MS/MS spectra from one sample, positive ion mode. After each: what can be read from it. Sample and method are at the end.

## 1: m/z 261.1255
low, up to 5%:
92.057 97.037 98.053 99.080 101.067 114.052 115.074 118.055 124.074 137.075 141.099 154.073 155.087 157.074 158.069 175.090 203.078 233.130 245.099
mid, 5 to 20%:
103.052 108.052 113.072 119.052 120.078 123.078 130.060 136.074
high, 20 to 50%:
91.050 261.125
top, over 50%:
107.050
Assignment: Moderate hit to cyclo(tyrosyl-prolyl), O=C1C(Cc2ccc(O)cc2)N=C(O)C2CCCN12; C14H16N2O3 as [M+H]+. The formula is firmer than the structure. Retention 5.3 min.
Annotated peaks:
- 91.050 C2H7N2O2+
- 107.050 C7H7O+
- 113.072 C5H9N2O+
- 136.074 C8H10NO+
- 155.087 C12H11+
- 233.130 C13H17N2O2+
- 261.125 precursor

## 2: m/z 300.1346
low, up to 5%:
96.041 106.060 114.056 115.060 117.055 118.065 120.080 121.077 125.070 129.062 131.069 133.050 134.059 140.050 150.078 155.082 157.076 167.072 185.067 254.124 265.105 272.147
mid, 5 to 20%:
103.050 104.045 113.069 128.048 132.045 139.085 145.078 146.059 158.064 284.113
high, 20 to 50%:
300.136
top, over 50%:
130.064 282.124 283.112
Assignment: C16H18N3O3+; most likely C16H17N3O3 as [M+H]+. No structure assigned. Confidence 0.96. Retention 7.4 min.
Possible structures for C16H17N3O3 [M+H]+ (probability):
- O=C1C2CC3(O)c4ccccc4NC3N2C(=O)C2CCCN12, p=0.48
- other, p=0.52
Annotated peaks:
- 103.050 C3H7N2O2+
- 113.069 C5H9N2O+
- 120.080 C8H10N+
- 128.048 C9H6N+
- 130.064 C9H8N+
- 132.045 C8H6NO+
- 139.085 C7H11N2O+
- 146.059 C9H8NO+
- 157.076 C10H9N2+
- 282.124 C16H16N3O2+
- 300.136 precursor

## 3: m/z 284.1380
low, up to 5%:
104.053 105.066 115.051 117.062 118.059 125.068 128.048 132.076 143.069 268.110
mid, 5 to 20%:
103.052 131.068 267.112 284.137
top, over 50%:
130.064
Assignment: Formula C16H17N3O2, ion [M+H]+. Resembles cyclo(L-Trp-L-Pro) (O=C1NC(Cc2c[nH]c3ccccc23)C(=O)N2CCCC12) but not peak for peak; possibly an isomer. Retention 8.6 min.
Annotated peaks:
- 103.052 C8H7+
- 130.064 C9H8N+
- 132.076 C4H10N3O2+

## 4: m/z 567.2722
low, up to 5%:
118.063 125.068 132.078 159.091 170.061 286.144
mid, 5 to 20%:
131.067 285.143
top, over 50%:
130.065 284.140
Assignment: Composition C32H35N6O4+; not identified further. Class: Carboxylic acids and derivatives. Confidence 1.00. Retention 9.3 min.
Annotated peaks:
- 130.065 C9H8N+

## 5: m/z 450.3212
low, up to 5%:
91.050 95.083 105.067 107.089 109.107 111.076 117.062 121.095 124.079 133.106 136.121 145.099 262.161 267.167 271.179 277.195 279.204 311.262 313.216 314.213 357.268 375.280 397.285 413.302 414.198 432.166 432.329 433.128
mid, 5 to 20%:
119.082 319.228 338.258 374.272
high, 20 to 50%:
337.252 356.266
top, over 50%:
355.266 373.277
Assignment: Composition C26H44NO5+; not identified further. Confidence 0.97. Retention 20.6 min.
Annotated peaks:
- 337.252 C24H33O+

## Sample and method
Species: Bacteria (unidentified marine isolate)
MS platform: micrOTOF-Q II
Extract: ethyl acetate
Method: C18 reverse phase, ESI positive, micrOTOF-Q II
Material: bacterial culture extract
Medium: A1 liquid medium
Insecticidal activity class: C
Project: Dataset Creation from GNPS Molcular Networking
